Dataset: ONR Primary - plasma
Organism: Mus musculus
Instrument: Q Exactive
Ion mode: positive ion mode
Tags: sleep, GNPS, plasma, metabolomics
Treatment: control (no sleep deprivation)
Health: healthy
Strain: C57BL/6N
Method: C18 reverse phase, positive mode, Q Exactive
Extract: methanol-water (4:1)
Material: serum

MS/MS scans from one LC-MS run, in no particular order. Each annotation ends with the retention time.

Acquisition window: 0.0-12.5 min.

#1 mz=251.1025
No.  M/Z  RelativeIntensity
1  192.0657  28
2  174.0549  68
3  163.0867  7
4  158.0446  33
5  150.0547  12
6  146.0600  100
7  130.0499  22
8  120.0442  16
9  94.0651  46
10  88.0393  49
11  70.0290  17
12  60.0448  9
[M+H]+ of C12H14N2O4; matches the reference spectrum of CC(=O)NC(CC(=O)c1ccccc1N)C(=O)O. RT 2.5 min.
Peaks:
- m/z 60.0448 C2H6NO+ (loss of C10H9NO3)
- m/z 70.0290 C3H4NO+ (loss of C9H11NO3)
- m/z 88.0393 C3H6NO2+ (loss of C9H9NO2)
- m/z 94.0651 C6H8N+ (*c1ccccc1N)
- m/z 120.0442 C7H6NO+ (*C(=O)c1ccccc1N)
- m/z 130.0499 C5H8NO3+ (*CC(NC(C)=O)C(=O)O)
- m/z 146.0600 C9H8NO+ (loss of C3H7NO3)
- m/z 150.0547 C8H8NO2+ (loss of C4H7NO2)
- m/z 158.0446 C6H8NO4+ (*C(=O)CC(NC(C)=O)C(=O)O)
- m/z 163.0867 C9H11N2O+ (loss of C3H4O3)
- m/z 174.0549 C10H8NO2+ (loss of C2H7NO2)
- m/z 192.0657 C10H10NO3+ (*C(CC(=O)c1ccccc1N)C(=O)O)

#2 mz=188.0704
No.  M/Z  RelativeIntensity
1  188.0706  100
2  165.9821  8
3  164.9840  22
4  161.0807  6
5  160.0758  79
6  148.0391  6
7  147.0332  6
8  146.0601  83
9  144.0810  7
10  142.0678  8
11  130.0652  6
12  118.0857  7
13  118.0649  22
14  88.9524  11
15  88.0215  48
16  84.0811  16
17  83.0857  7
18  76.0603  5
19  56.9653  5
Ion formula C11H10NO2+; adduct and structure open. Likely class: Indoles and derivatives. RT 2.0 min.
Peaks:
- m/z 118.0649 C8H8N+ (loss of C3H2O2)
- m/z 130.0652 C9H8N+ (loss of C2H2O2)
- m/z 144.0810 C10H10N+ (loss of CO2)
- m/z 146.0601 C9H8NO+ (loss of C2H2O)
- m/z 148.0391 C8H6NO2+ (loss of C3H4)
- m/z 160.0758 C10H10NO+ (loss of CO)
- m/z 188.0706 precursor

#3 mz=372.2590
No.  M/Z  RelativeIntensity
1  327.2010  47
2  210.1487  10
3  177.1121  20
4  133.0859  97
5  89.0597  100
Likely formula C16H34O8 ([M+NH4]+, ion C16H38NO8+). Likely class: Organooxygen compounds. RT 2.3 min.
Peaks:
- m/z 89.0597 C4H9O2+
- m/z 133.0859 C6H13O3+
- m/z 177.1121 C8H17O4+ (loss of C8H21NO4)
- m/z 327.2010 C14H31O8+ (loss of C2H7N)
Chance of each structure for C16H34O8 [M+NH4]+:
- CCOCCOCCOCCOCCOCCOCCOCCO, p=20%
- not listed, p=80%

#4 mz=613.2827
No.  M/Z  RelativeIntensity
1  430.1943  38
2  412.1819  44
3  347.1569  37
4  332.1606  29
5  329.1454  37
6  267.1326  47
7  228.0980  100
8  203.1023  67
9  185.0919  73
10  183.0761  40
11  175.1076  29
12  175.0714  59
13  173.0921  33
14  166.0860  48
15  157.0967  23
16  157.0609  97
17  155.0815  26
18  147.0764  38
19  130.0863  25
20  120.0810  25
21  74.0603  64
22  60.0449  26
Likely formula C26H40N6O11 ([M+H]+, ion C26H41N6O11+). RT 2.2 min.
Peaks:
- m/z 60.0449 C2H6NO+
- m/z 74.0603 C3H8NO+
- m/z 120.0810 C8H10N+
- m/z 130.0863 C6H12NO2+
- m/z 147.0764 C5H11N2O3+
- m/z 155.0815 C7H11N2O2+
- m/z 157.0609 C6H9N2O3+
- m/z 157.0967 C7H13N2O2+
- m/z 166.0860 C9H12NO2+
- m/z 173.0921 C7H13N2O3+
- m/z 175.0714 C6H11N2O4+
- m/z 175.1076 C7H15N2O3+
- m/z 183.0761 C8H11N2O3+
- m/z 185.0919 C8H13N2O3+
- m/z 203.1023 C8H15N2O4+
- m/z 228.0980 C9H14N3O4+
- m/z 267.1326 C11H17N5O3+•
- m/z 332.1606 C17H22N3O4+
- m/z 347.1569 C13H23N4O7+
- m/z 430.1943 C17H28N5O8+ (loss of C9H13NO3)
Chance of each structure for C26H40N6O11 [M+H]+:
- CC(NC(=O)C(CO)NC(=O)C(N)CO)C(=O)NC(C(=O)NC(C(=O)NC(Cc1ccccc1)C(=O)O)C(C)O)C(C)O (in silico), p=20%
- not listed, p=80%

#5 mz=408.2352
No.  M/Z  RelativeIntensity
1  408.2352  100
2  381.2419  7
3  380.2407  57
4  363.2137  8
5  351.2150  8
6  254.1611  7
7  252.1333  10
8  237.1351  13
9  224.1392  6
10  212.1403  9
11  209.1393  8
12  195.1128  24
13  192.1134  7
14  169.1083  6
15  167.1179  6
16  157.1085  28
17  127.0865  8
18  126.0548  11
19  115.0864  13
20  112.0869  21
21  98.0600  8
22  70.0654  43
Likely formula C18H29N7O4 ([M+H]+, ion C18H30N7O4+). Likely class: Carboxylic acids and derivatives. RT 2.2 min.
Peaks:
- m/z 70.0654 C4H8N+
- m/z 98.0600 C5H8NO+
- m/z 112.0869 C5H10N3+
- m/z 115.0864 C5H11N2O+
- m/z 126.0548 C6H8NO2+
- m/z 127.0865 C6H11N2O+
- m/z 157.1085 C6H13N4O+
- m/z 167.1179 C9H15N2O+
- m/z 169.1083 C7H13N4O+
- m/z 192.1134 C10H14N3O+
- m/z 195.1128 C10H15N2O2+
- m/z 209.1393 C10H17N4O+ (loss of C8H13N3O3)
- m/z 212.1403 C10H18N3O2+ (loss of C8H12N4O2)
- m/z 224.1392 C11H18N3O2+ (loss of C7H12N4O2)
- m/z 237.1351 C11H17N4O2+ (loss of C7H13N3O2)
- m/z 254.1611 C11H20N5O2+ (loss of C7H10N2O2)
- m/z 363.2137 C17H27N6O3+ (loss of CH3NO)
- m/z 380.2407 C17H30N7O3+ (loss of CO)
- m/z 408.2352 precursor
Chance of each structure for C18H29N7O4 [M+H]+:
- N=C(N)NCCCC1NC(=O)C2CCCN2C(=O)C2CCCN2C(=O)CNC1=O (in silico), p=14%
- N=C(N)NCCCC1NC(=O)CNC(=O)C2CCCN2C(=O)C2CCCN2C1=O (in silico), p=5%
- not listed, p=81%

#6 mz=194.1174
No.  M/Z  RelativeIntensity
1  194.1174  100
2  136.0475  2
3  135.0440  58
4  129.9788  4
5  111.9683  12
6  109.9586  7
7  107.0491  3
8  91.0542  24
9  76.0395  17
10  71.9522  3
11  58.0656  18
Ion formula C11H16NO2+; adduct and structure open. RT 2.2 min.
Peaks:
- m/z 58.0656 C3H8N+ (loss of C8H8O2)
- m/z 76.0395 C2H6NO2+ (loss of C9H10)
- m/z 91.0542 C7H7+ (loss of C4H9NO2)
- m/z 107.0491 C7H7O+ (loss of C4H9NO)
- m/z 135.0440 C8H7O2+ (loss of C3H9N)
- m/z 194.1174 precursor

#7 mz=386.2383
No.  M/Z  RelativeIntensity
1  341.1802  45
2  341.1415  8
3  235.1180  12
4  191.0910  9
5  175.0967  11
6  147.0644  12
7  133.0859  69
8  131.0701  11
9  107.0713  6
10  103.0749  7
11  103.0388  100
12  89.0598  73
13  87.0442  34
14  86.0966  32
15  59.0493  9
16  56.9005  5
Ion formula C16H36NO9+; adduct and structure open. RT 2.3 min.
Peaks:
- m/z 59.0493 C3H7O+
- m/z 87.0442 C4H7O2+
- m/z 89.0598 C4H9O2+
- m/z 103.0388 C4H7O3+
- m/z 103.0749 C5H11O2+
- m/z 131.0701 C6H11O3+
- m/z 133.0859 C6H13O3+
- m/z 147.0644 C6H11O4+
- m/z 175.0967 C8H15O4+
- m/z 191.0910 C8H15O5+ (loss of C8H21NO4)
- m/z 341.1802 C14H29O9+ (loss of C2H7N)

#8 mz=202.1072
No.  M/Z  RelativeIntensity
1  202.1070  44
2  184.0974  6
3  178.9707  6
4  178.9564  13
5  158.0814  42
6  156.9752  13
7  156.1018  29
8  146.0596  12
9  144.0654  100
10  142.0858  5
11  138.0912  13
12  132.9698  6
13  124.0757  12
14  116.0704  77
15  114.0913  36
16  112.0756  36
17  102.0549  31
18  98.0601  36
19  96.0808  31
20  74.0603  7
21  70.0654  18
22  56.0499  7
Ion formula C9H16NO4+; adduct and structure open. Likely class: Carboxylic acids and derivatives. RT 2.1 min.
Peaks:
- m/z 56.0499 C3H6N+ (loss of C6H10O4)
- m/z 70.0654 C4H8N+ (loss of C5H8O4)
- m/z 74.0603 C3H8NO+ (loss of C6H8O3)
- m/z 96.0808 C6H10N+ (loss of C3H6O4)
- m/z 98.0601 C5H8NO+ (loss of C4H8O3)
- m/z 102.0549 C4H8NO2+ (loss of C5H8O2)
- m/z 112.0756 C6H10NO+ (loss of C3H6O3)
- m/z 114.0913 C6H12NO+ (loss of C3H4O3)
- m/z 116.0704 C5H10NO2+ (loss of C4H6O2)
- m/z 124.0757 C7H10NO+ (loss of C2H6O3)
- m/z 138.0912 C8H12NO+ (loss of CH2O2 + H2O)
- m/z 142.0858 C7H12NO2+ (loss of C2H4O2)
- m/z 144.0654 C6H10NO3+ (loss of C3H6O)
- m/z 156.1018 C8H14NO2+ (loss of CH2O2)
- m/z 158.0814 C7H12NO3+ (loss of C2H4O)
- m/z 184.0974 C9H14NO3+ (loss of H2O)
- m/z 202.1070 precursor

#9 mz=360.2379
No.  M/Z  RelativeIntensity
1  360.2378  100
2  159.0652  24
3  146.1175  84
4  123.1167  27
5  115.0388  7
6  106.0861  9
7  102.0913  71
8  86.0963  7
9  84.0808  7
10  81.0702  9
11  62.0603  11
Likely formula C18H33NO6 ([M+H]+, ion C18H34NO6+). RT 2.5 min.
Peaks:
- m/z 62.0603 C2H8NO+
- m/z 81.0702 C6H9+
- m/z 84.0808 C5H10N+
- m/z 86.0963 C5H12N+
- m/z 102.0913 C5H12NO+
- m/z 106.0861 C4H12NO2+
- m/z 115.0388 C5H7O3+
- m/z 123.1167 C9H15+
- m/z 146.1175 C7H16NO2+
- m/z 159.0652 C7H11O4+
- m/z 360.2378 precursor
Chance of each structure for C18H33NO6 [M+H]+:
- COC(=O)CCC(=O)OC1CC(C)(C)N(OCC(C)(C)O)C(C)(C)C1, p=4%
- CC(C)(O)CON1C(C)(C)CC(OC(=O)CCCC(=O)O)CC1(C)C, p=3%
- CC1(C)CC(O)CC(C)(C)N1CCOCCOC(=O)CCCC(=O)O (in silico), p=3%
- not listed, p=90%

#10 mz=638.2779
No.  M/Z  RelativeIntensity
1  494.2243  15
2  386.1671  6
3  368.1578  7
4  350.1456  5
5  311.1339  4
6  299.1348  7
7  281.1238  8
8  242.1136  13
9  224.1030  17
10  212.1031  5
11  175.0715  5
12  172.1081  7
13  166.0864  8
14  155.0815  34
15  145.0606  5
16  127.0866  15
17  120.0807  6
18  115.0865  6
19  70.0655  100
Likely formula C27H39N7O11 ([M+H]+, ion C27H40N7O11+). Likely class: Polypeptides. RT 2.2 min.
Peaks:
- m/z 70.0655 C4H8N+
- m/z 115.0865 C5H11N2O+
- m/z 120.0807 C8H10N+
- m/z 127.0866 C6H11N2O+
- m/z 145.0606 C5H9N2O3+
- m/z 155.0815 C7H11N2O2+
- m/z 166.0864 C9H12NO2+
- m/z 172.1081 C7H14N3O2+
- m/z 175.0715 C6H11N2O4+
- m/z 212.1031 C9H14N3O3+
- m/z 224.1030 C10H14N3O3+
- m/z 242.1136 C10H16N3O4+
- m/z 494.2243 C22H32N5O8+ (loss of C5H8N2O3)

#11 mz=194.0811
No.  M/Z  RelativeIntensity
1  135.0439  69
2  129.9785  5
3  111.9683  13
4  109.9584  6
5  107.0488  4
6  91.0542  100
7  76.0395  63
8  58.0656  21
C10H11NO3, seen as [M+H]+; assigned to Phenylacetylglycine, O=C(O)CNC(=O)Cc1ccccc1. Likely class: Carboxylic acids and derivatives. RT 2.1 min.
Peaks:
- m/z 58.0656 C3H8N+ (loss of C7H4O3)
- m/z 76.0395 C2H6NO2+ (loss of C8H6O)
- m/z 91.0542 C7H7+ benzyl/tropylium
- m/z 107.0488 C7H7O+ (loss of C3H5NO2)
- m/z 135.0439 C8H7O2+ (loss of C2H5NO)
Chance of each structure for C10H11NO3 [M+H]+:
- Phenylacetylglycine, O=C(O)CNC(=O)Cc1ccccc1, p=91%
- not listed, p=9%

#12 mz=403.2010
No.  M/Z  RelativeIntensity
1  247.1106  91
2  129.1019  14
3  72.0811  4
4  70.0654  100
Likely formula C17H30N4O5S ([M+H]+, ion C17H31N4O5S+). Likely class: Polypeptides. RT 2.2 min.
Peaks:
- m/z 70.0654 C4H8N+
- m/z 72.0811 C4H10N+
- m/z 129.1019 C6H13N2O+
- m/z 247.1106 C10H19N2O3S+ (loss of C7H12N2O2)
Chance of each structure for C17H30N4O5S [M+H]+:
- CSCCC(NC(=O)C1CCCN1C(=O)C(NC(=O)CN)C(C)C)C(=O)O (in silico), p=22%
- not listed, p=78%

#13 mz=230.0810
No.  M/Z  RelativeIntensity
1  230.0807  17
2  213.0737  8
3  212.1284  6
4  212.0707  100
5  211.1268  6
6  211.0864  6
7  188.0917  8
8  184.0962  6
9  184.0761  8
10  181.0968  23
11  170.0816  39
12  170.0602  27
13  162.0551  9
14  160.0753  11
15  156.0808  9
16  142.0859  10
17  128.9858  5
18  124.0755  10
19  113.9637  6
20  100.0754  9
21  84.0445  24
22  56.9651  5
Ion formula C13H12NO3+; adduct and structure open. RT 2.1 min.
Peaks:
- m/z 84.0445 C4H6NO+ (loss of C9H6O2)
- m/z 156.0808 C11H10N+ (loss of C2H2O3)
- m/z 160.0753 C10H10NO+ (loss of C3H2O2)
- m/z 162.0551 C9H8NO2+ (loss of C4H4O)
- m/z 170.0602 C11H8NO+ (loss of C2H4O2)
- m/z 184.0761 C12H10NO+ (loss of CH2O2)
- m/z 212.0707 C13H10NO2+ (loss of H2O)
- m/z 230.0807 precursor

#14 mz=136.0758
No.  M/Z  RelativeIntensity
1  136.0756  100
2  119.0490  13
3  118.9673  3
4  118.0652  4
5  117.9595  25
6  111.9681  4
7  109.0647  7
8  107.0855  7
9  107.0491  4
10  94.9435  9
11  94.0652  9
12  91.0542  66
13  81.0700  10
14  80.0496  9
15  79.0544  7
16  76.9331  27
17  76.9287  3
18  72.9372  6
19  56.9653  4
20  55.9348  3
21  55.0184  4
Ion formula C8H10NO+; adduct and structure open. RT 1.1 min.
Peaks:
- m/z 55.0184 C3H3O+ (loss of C5H7N)
- m/z 79.0544 C6H7+ (loss of C2H3NO)
- m/z 80.0496 C5H6N+ (loss of C3H4O)
- m/z 81.0700 C6H9+ (loss of C2HNO)
- m/z 91.0542 C7H7+ (loss of CH3NO)
- m/z 94.0652 C6H8N+ (loss of C2H2O)
- m/z 107.0491 C7H7O+ (loss of CH3N)
- m/z 109.0647 C7H9O+ (loss of HCN)
- m/z 118.0652 C8H8N+ (loss of H2O)
- m/z 119.0490 C8H7O+ (loss of NH3)
- m/z 136.0756 precursor

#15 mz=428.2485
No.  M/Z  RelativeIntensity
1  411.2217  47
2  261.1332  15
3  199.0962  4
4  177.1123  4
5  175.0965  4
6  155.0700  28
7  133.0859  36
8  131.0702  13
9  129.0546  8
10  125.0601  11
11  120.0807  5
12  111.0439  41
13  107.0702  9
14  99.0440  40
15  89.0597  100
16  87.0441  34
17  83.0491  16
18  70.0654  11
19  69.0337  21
Ion formula C18H38NO10+; adduct and structure open. RT 2.4 min.
Peaks:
- m/z 69.0337 C4H5O+
- m/z 83.0491 C5H7O+
- m/z 87.0441 C4H7O2+
- m/z 89.0597 C4H9O2+
- m/z 99.0440 C5H7O2+
- m/z 107.0702 C4H11O3+
- m/z 111.0439 C6H7O2+
- m/z 125.0601 C7H9O2+
- m/z 129.0546 C6H9O3+
- m/z 131.0702 C6H11O3+
- m/z 133.0859 C6H13O3+
- m/z 155.0700 C8H11O3+
- m/z 175.0965 C8H15O4+
- m/z 177.1123 C8H17O4+
- m/z 199.0962 C10H15O4+
- m/z 411.2217 C18H35O10+ (loss of NH3)

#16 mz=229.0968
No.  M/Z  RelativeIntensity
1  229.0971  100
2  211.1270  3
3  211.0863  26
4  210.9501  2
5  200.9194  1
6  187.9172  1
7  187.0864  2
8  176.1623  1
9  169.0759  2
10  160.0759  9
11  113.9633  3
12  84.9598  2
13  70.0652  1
Ion formula C13H13N2O2+; adduct and structure open. RT 1.9 min.
Peaks:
- m/z 70.0652 C4H8N+ (loss of C9H5NO2)
- m/z 160.0759 C10H10NO+ (loss of C3H3NO)
- m/z 169.0759 C11H9N2+ (loss of C2H4O2)
- m/z 187.0864 C11H11N2O+ (loss of C2H2O)
- m/z 211.0863 C13H11N2O+ (loss of H2O)
- m/z 229.0971 precursor
Chance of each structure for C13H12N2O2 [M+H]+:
- CC(=O)C1=NCCc2c1[nH]c1cc(O)ccc21 (in silico), p=10%
- not listed, p=90%

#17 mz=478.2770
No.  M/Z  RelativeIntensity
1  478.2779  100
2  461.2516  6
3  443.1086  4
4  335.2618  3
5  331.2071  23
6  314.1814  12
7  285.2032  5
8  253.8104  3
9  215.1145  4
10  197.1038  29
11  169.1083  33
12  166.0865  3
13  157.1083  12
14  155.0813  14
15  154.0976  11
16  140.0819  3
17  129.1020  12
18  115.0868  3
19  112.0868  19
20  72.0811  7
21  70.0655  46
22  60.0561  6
Likely formula C22H35N7O5 ([M+H]+, ion C22H36N7O5+). Likely class: Polypeptides. RT 2.2 min.
Peaks:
- m/z 70.0655 C4H8N+
- m/z 72.0811 C4H10N+
- m/z 112.0868 C5H10N3+
- m/z 115.0868 C5H11N2O+
- m/z 129.1020 C6H13N2O+
- m/z 140.0819 C6H10N3O+
- m/z 154.0976 C7H12N3O+
- m/z 155.0813 C7H11N2O2+
- m/z 157.1083 C6H13N4O+
- m/z 166.0865 C9H12NO2+
- m/z 169.1083 C7H13N4O+
- m/z 197.1038 C8H13N4O2+
- m/z 215.1145 C8H15N4O3+
- m/z 285.2032 C12H25N6O2+ (loss of C10H11NO3)
- m/z 314.1814 C13H24N5O4+ (loss of C9H12N2O)
- m/z 461.2516 C22H33N6O5+ (loss of NH3)
- m/z 478.2779 precursor
Chance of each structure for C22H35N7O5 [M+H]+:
- CC(C)C(NC(=O)CNC(=O)C(N)CCCNC(=N)N)C(=O)NC(Cc1ccccc1)C(=O)O (in silico), p=19%
- not listed, p=81%

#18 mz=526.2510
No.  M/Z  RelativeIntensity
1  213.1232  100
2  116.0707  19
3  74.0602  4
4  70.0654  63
Ion formula C23H36N5O9+; adduct and structure open. RT 1.4 min.
Peaks:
- m/z 70.0654 C4H8N+
- m/z 74.0602 C3H8NO+
- m/z 116.0707 C5H10NO2+
- m/z 213.1232 C10H17N2O3+

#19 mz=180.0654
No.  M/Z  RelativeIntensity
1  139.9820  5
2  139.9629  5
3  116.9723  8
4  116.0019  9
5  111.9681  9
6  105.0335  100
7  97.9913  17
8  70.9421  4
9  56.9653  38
Ion formula C9H10NO3+; adduct and structure open. Likely class: Benzene and substituted derivatives. RT 1.5 min.
Peaks:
- m/z 105.0335 C7H5O+ (loss of C2H5NO2)

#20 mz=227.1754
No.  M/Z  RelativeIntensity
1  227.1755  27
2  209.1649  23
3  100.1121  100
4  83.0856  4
Ion formula C12H23N2O2+; adduct and structure open. RT 1.2 min.
Peaks:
- m/z 83.0856 C6H11+ (loss of C6H12N2O2)
- m/z 100.1121 C6H14N+ (loss of C6H9NO2)
- m/z 209.1649 C12H21N2O+ (loss of H2O)
- m/z 227.1755 precursor
